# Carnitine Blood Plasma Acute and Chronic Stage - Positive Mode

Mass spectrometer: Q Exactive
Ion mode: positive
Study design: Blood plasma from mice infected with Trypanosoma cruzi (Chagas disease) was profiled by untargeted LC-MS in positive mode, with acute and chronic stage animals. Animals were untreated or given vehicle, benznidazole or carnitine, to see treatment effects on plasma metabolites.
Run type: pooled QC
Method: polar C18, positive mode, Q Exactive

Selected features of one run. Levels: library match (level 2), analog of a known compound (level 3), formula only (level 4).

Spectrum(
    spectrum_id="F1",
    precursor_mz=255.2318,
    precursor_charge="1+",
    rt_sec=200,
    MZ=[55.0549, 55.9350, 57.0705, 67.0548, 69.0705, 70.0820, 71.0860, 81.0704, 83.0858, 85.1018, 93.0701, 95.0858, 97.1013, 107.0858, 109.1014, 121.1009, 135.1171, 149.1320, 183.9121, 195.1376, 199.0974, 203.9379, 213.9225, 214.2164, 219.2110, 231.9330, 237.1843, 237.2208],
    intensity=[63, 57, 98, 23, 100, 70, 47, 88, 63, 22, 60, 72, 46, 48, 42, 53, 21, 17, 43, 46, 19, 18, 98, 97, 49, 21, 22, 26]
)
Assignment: Composition C16H31O2+; not identified further.
Assigned peaks: 55.0549 C4H7+ | 57.0705 C4H9+ | 67.0548 C5H7+ | 69.0705 C5H9+ | 71.0860 C5H11+ | 81.0704 C6H9+ | 83.0858 C6H11+ | 85.1018 C6H13+ | 93.0701 C7H9+ | 95.0858 C7H11+ | 97.1013 C7H13+ | 107.0858 C8H11+ | 109.1014 C8H13+ | 121.1009 C9H13+ | 135.1171 C10H15+ | 219.2110 C16H27+ loss of 2 H2O | 237.2208 C16H29O+ loss of H2O

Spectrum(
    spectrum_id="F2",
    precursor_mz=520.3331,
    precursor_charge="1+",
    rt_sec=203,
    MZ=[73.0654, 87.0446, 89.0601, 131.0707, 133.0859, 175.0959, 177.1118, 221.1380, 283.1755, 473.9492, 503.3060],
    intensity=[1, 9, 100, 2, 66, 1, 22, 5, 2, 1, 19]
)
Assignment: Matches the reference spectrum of undecaethylene glycol. Formula C22H46O12, ion [M+NH4]+, structure O(CCOCCO)CCOCCOCCOCCOCCOCCOCCOCCOCCO.
Assigned peaks: 73.0654 C4H9O+ | 87.0446 C4H7O2+ | 89.0601 C4H9O2+ (piece *CCOCCO) | 131.0707 C6H11O3+ | 133.0859 C6H13O3+ (piece *CCOCCOCCO) | 177.1118 C8H17O4+ (piece *CCOCCOCCOCCO) | 221.1380 C10H21O5+ (piece *CCOCCOCCOCCOCCO) | 503.3060 C22H47O12+ loss of NH3

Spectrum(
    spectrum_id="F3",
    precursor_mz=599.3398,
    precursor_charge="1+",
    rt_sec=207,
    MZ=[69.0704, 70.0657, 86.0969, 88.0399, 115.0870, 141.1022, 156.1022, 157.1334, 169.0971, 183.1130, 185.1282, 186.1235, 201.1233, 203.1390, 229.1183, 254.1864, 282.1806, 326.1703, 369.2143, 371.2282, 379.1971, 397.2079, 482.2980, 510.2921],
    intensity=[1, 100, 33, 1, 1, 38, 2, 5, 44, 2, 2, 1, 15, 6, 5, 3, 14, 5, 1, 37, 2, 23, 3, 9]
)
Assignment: C27H47N6O9+; most likely C27H46N6O9 as [M+H]+. No structure assigned. Class: Polypeptides.
Assigned peaks: 70.0657 C4H8N+ | 86.0969 C5H12N+ | 141.1022 C7H13N2O+ | 157.1334 C8H17N2O+ | 169.0971 C8H13N2O2+ | 201.1233 C9H17N2O3+ | 203.1390 C9H19N2O3+ | 229.1183 C10H17N2O4+ | 397.2079 C18H29N4O6+ | 510.2921 C24H40N5O7+ loss of C3H7NO2

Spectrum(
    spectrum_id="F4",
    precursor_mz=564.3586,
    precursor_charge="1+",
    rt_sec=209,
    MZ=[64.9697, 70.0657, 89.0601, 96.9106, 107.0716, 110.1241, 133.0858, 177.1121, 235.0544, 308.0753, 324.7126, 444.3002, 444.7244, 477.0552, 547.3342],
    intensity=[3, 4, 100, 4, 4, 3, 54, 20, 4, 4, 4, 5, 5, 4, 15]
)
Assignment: C24H50O13, seen as [M+NH4]+; assigned to dodecaethylene glycol, OCCOCCOCCOCCOCCOCCOCCOCCOCCOCCOCCOCCO.
Assigned peaks: 89.0601 C4H9O2+ (piece *CCOCCO) | 133.0858 C6H13O3+ (piece *CCOCCOCCO) | 177.1121 C8H17O4+ (piece *CCOCCOCCOCCO) | 547.3342 C24H51O13+ loss of NH3
Structure candidates for C24H50O13 [M+NH4]+, most likely first: dodecaethylene glycol, OCCOCCOCCOCCOCCOCCOCCOCCOCCOCCOCCOCCO, p=94% | not listed, p=6%

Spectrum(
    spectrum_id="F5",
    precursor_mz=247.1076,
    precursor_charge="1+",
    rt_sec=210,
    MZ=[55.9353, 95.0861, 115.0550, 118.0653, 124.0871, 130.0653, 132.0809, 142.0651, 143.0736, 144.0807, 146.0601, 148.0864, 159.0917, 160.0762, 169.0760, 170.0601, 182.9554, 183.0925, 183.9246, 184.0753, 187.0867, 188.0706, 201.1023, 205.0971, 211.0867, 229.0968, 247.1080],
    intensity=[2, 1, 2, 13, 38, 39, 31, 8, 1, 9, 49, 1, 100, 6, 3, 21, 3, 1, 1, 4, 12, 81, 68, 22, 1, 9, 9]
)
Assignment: [M+H]+ of N-Acetyltryptophan (C13H14N2O3); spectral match. CC(=O)NC(Cc1c[nH]c2ccccc12)C(=O)O.
Assigned peaks: 115.0550 C9H7+ | 118.0653 C8H8N+ (piece *c1c[nH]c2ccccc12) | 130.0653 C9H8N+ indolylmethyl (quinolinium) | 132.0809 C9H10N+ (piece *Cc1c[nH]c2ccccc12) | 142.0651 C10H8N+ | 144.0807 C10H10N+ | 146.0601 C9H8NO+ | 159.0917 C10H11N2+ tryptophan immonium | 160.0762 C10H10NO+ loss of C3H5NO2 | 169.0760 C11H9N2+ loss of C2H6O3 | 170.0601 C11H8NO+ loss of C2H7NO2 | 183.0925 C12H11N2+ loss of CH2O2 + H2O | 184.0753 C12H10NO+ loss of CH5NO2 | 187.0867 C11H11N2O+ loss of C2H4O2 | 188.0706 C11H10NO2+ (piece *C(Cc1c[nH]c2ccccc12)C(=O)O) | 201.1023 C12H13N2O+ loss of CH2O2 | 205.0971 C11H13N2O2+ loss of C2H2O | 211.0867 C13H11N2O+ loss of 2 H2O | 229.0968 C13H13N2O2+ loss of H2O | 247.1080 C13H15N2O3+ precursor

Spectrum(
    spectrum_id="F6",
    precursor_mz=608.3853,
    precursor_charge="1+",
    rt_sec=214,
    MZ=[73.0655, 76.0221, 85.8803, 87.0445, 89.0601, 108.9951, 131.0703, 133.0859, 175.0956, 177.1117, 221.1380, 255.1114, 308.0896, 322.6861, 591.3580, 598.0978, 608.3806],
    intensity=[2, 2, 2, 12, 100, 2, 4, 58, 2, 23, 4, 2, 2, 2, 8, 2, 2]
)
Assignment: [M+NH4]+ of C26H54O14. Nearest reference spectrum HO-PEG13-OH, OCCOCCOCCOCCOCCOCCOCCOCCOCCOCCOCCOCCOCCO; the fit is partial, so an isomer is as likely.
Assigned peaks: 73.0655 C4H9O+ | 87.0445 C4H7O2+ | 89.0601 C4H9O2+ | 133.0859 C6H13O3+ | 177.1117 C8H17O4+ | 221.1380 C10H21O5+ | 608.3806 C26H58NO14+ precursor

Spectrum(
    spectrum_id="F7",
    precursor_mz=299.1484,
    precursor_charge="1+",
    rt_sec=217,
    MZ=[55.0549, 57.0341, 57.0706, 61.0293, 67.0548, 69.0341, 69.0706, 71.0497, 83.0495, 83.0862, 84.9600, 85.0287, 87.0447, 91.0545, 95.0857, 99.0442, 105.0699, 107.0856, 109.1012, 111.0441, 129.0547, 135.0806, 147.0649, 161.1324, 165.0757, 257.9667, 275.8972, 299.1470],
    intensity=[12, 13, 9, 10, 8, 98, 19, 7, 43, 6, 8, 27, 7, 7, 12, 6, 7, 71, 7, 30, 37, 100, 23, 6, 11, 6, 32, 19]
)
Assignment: C15H23O6+; most likely C15H22O6 as [M+H]+. No structure assigned.
Assigned peaks: 55.0549 C4H7+ | 57.0341 C3H5O+ | 57.0706 C4H9+ | 61.0293 C2H5O2+ | 67.0548 C5H7+ | 69.0341 C4H5O+ | 69.0706 C5H9+ | 71.0497 C4H7O+ | 83.0495 C5H7O+ | 83.0862 C6H11+ | 85.0287 C4H5O2+ | 87.0447 C4H7O2+ | 91.0545 C7H7+ | 95.0857 C7H11+ | 99.0442 C5H7O2+ | 105.0699 C8H9+ | 107.0856 C8H11+ | 109.1012 C8H13+ | 111.0441 C6H7O2+ | 129.0547 C6H9O3+ | 135.0806 C9H11O+ | 147.0649 C6H11O4+ | 161.1324 C12H17+ | 165.0757 C6H13O5+ | 299.1470 C15H23O6+ precursor
Structure candidates for C15H22O6 [M+H]+, most likely first: Cc1ccc(C2OCC(O)C(C(O)C(O)CO)O2)cc1C, p=14% | Cc1ccc(C2OC(CO)C(O)C(C(O)CO)O2)cc1C, p=11% | Cc1ccc(C2OCC(O)C(C(O)C(O)CO)O2)c(C)c1, p=5% | not listed, p=70%

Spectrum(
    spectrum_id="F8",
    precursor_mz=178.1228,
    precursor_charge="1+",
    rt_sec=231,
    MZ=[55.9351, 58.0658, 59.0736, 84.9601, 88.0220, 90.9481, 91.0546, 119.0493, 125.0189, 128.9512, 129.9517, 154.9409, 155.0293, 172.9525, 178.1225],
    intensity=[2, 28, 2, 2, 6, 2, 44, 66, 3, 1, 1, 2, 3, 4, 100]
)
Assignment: Composition C11H16NO+; not identified further.
Assigned peaks: 58.0658 C3H8N+ | 91.0546 C7H7+ loss of C4H9NO | 119.0493 C8H7O+ loss of C3H9N | 178.1225 C11H16NO+ precursor
Structure candidates for C11H16NO [M]+, most likely first: (3-formylphenyl)methyl-trimethylazanium, C[N+](C)(C)Cc1cccc(C=O)c1, p=34% | (2-formylphenyl)methyl-trimethylazanium, C[N+](C)(C)Cc1ccccc1C=O, p=27% | trimethyl(phenacyl)azanium, C[N+](C)(C)CC(=O)c1ccccc1, p=16% | (4-formylphenyl)methyl-trimethylazanium, C[N+](C)(C)Cc1ccc(C=O)cc1, p=4% | not listed, p=19%
